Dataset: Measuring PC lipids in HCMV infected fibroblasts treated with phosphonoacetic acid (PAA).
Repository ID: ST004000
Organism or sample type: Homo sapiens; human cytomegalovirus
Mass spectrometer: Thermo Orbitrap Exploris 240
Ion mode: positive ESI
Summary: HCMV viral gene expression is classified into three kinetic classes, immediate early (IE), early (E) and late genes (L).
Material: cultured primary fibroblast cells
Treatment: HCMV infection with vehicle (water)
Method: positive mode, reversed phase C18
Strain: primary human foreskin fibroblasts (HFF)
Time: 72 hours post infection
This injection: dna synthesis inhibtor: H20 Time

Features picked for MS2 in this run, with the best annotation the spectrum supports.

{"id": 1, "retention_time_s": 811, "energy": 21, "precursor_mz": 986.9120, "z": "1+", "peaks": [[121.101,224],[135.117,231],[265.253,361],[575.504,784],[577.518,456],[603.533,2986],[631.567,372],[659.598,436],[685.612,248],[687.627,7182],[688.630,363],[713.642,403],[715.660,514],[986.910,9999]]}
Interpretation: triacylglycerol; TG 60:3; C63H116O6; [M+NH4]+.
Assigned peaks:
- 986.910 C63H120NO6+ precursor
- 715.660 C47H87O4+
- 713.642 C47H85O4+
- 687.627 C45H83O4+
- 659.598 C43H79O4+
- 631.567 C41H75O4+
- 603.533 C39H71O4+
- 577.518 C37H69O4+
- 575.504 C37H67O4+
- 265.253 C18H33O+

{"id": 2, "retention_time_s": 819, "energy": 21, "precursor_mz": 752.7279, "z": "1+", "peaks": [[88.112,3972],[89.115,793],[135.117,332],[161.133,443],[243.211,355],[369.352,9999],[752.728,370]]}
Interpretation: Ion formula C51H94NO2+; adduct and structure open. Confidence 1.00.
Assigned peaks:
- 752.728 C51H94NO2+ precursor
- 369.352 C27H45+
- 161.133 C12H17+

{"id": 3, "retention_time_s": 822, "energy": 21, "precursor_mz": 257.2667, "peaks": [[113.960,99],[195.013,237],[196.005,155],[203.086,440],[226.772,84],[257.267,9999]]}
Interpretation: No confident match or formula.

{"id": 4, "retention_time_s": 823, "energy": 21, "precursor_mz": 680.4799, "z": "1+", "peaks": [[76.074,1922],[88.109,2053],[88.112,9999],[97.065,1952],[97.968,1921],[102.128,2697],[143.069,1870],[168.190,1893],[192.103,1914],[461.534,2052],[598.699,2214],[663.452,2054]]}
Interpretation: Ion formula C42H67NO4P+; adduct and structure open. This ion alone may not settle the call. Confidence 0.93.
Assigned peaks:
- 663.452 C42H64O4P+ (loss of NH3)
- 97.065 C6H9O+

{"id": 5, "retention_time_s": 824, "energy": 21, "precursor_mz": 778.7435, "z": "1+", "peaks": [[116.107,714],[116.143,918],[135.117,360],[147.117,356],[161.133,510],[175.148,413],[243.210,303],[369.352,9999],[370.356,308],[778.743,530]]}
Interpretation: Ion formula C53H96NO2+; adduct and structure open. Confidence 0.99.
Assigned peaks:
- 778.743 C53H96NO2+ precursor
- 369.352 C27H45+
- 175.148 C13H19+
- 161.133 C12H17+

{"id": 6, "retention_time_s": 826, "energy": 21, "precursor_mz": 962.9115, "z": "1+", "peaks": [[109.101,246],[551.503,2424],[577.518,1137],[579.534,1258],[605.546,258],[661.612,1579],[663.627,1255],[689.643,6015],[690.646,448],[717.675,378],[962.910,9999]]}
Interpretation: triacylglycerol; TG 58:1; C61H116O6; [M+NH4]+. Sum composition; the individual chains are not resolved.
Assigned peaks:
- 962.910 C61H120NO6+ precursor
- 717.675 C47H89O4+
- 689.643 C45H85O4+
- 663.627 C43H83O4+
- 661.612 C43H81O4+
- 579.534 C37H71O4+
- 577.518 C37H69O4+
- 551.503 C35H67O4+
- 109.101 C8H13+

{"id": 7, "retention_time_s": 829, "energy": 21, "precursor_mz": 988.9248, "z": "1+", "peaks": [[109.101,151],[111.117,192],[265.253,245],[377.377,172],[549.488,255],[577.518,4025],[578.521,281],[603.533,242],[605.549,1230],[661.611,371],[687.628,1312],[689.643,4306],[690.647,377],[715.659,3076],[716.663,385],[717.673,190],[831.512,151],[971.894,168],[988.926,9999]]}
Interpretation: triacylglycerol; TG 60:2; C63H118O6; [M+NH4]+.
Assigned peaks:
- 988.926 C63H122NO6+ precursor
- 717.673 C47H89O4+
- 715.659 C47H87O4+
- 689.643 C45H85O4+
- 687.628 C45H83O4+
- 661.611 C43H81O4+
- 605.549 C39H73O4+
- 603.533 C39H71O4+
- 577.518 C37H69O4+
- 549.488 C35H65O4+
- 377.377 C26H49O+
- 265.253 C18H33O+
- 111.117 C8H15+

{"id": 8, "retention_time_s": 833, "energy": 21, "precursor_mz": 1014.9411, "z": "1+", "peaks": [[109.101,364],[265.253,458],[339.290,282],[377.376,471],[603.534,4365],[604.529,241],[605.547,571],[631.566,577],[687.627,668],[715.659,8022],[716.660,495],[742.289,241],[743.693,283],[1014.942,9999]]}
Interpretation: triacylglycerol; TG 62:3; C65H120O6; [M+NH4]+.
Assigned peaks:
- 1014.942 C65H124NO6+ precursor
- 715.659 C47H87O4+
- 687.627 C45H83O4+
- 631.566 C41H75O4+
- 603.534 C39H71O4+
- 265.253 C18H33O+
- 109.101 C8H13+

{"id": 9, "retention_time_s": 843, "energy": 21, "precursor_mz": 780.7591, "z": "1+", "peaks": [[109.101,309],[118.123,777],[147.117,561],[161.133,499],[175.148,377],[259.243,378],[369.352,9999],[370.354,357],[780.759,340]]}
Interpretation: Ion formula C53H98NO2+; adduct and structure open. Class: Steroids and steroid derivatives. Confidence 1.00.
Assigned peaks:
- 780.759 C53H98NO2+ precursor
- 369.352 C27H45+
- 161.133 C12H17+
- 147.117 C11H15+

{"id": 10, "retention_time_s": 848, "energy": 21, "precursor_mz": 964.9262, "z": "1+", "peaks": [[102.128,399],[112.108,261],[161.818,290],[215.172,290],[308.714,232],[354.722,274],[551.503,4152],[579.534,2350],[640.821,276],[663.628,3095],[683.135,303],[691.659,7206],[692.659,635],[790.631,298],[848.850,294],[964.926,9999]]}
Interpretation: [M+NH4]+ of TG 58:0, C61H118O6 (rule-based lipid annotation). Sum composition; the individual chains are not resolved.
Assigned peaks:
- 964.926 C61H122NO6+ precursor
- 691.659 C45H87O4+
- 663.628 C43H83O4+
- 579.534 C37H71O4+
- 551.503 C35H67O4+
- 102.128 C6H16N+

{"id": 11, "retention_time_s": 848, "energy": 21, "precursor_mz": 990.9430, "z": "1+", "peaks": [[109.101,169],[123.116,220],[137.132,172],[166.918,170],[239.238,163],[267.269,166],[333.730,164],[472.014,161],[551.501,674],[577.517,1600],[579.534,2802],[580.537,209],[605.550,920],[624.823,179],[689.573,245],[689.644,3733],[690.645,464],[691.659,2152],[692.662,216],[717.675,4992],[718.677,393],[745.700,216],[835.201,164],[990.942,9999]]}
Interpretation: Lipid: TG 60:1 (C63H120O6, [M+NH4]+). Sum composition; the individual chains are not resolved.
Assigned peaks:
- 990.942 C63H124NO6+ precursor
- 717.675 C47H89O4+
- 691.659 C45H87O4+
- 689.644 C45H85O4+
- 605.550 C39H73O4+
- 579.534 C37H71O4+
- 577.517 C37H69O4+
- 123.116 C9H15+

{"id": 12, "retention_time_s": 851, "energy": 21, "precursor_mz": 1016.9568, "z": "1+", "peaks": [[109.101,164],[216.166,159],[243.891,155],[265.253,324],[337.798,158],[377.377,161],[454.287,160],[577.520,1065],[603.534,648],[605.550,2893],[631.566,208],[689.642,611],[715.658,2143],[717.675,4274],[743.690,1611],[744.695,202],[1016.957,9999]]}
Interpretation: Lipid: TG 62:2 (C65H122O6, [M+NH4]+).
Assigned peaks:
- 1016.957 C65H126NO6+ precursor
- 743.690 C49H91O4+
- 717.675 C47H89O4+
- 689.642 C45H85O4+
- 631.566 C41H75O4+
- 605.550 C39H73O4+
- 603.534 C39H71O4+
- 577.520 C37H69O4+
- 265.253 C18H33O+

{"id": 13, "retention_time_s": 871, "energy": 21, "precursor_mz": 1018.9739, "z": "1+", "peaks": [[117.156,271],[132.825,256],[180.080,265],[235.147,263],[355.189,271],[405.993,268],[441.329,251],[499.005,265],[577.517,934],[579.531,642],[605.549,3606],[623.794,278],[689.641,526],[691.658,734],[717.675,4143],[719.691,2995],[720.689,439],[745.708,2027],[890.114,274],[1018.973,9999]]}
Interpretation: triacylglycerol; TG 62:1; C65H124O6; [M+NH4]+. Only the total of carbons and double bonds is known.
Assigned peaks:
- 1018.973 C65H128NO6+ precursor
- 745.708 C49H93O4+
- 719.691 C47H91O4+
- 717.675 C47H89O4+
- 605.549 C39H73O4+
- 235.147 C18H19+
- 180.080 C13H10N+

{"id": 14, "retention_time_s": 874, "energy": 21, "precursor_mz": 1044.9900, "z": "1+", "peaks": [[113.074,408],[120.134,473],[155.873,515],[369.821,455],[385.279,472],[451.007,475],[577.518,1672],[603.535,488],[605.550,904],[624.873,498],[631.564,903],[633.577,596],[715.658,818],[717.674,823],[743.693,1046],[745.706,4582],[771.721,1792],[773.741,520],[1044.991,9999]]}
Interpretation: Best ion formula, uncertain: C67H130NO6+.
Assigned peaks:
- 1044.991 C67H130NO6+ precursor
- 771.721 C51H95O4+
- 745.706 C49H93O4+
- 743.693 C49H91O4+
- 717.674 C47H89O4+
- 715.658 C47H87O4+
- 631.564 C41H75O4+
- 605.550 C39H73O4+
- 603.535 C39H71O4+
- 577.518 C37H69O4+

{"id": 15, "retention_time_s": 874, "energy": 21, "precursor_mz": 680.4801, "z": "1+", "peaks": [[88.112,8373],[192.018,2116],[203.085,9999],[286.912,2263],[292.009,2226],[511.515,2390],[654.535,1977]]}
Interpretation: Ion formula C42H67NO4P+; adduct and structure open. This ion alone may not settle the call. Confidence 0.93.
Assigned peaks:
- 203.085 C16H11+

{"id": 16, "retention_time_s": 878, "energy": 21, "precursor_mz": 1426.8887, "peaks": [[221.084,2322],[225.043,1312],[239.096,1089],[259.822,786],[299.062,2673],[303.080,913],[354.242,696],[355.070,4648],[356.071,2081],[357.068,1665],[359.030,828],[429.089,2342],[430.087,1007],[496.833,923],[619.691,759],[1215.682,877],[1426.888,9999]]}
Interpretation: No confident match or formula.

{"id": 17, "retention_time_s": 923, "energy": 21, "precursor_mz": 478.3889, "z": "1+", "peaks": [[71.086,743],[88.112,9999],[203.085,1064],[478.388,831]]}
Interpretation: Best ion formula, uncertain: C29H52NO4+. Confidence 0.73.
Assigned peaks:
- 478.388 C29H52NO4+ precursor
- 88.112 C5H14N+
- 71.086 C5H11+

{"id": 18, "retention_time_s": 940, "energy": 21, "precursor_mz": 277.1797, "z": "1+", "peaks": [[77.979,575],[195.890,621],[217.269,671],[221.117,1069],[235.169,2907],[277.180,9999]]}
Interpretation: Ion formula C17H25O3+; adduct and structure open. Confidence 0.98.
Assigned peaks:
- 277.180 C17H25O3+ precursor
- 235.169 C15H23O2+ (loss of C2H2O)
- 221.117 C13H17O3+ (loss of C4H8)
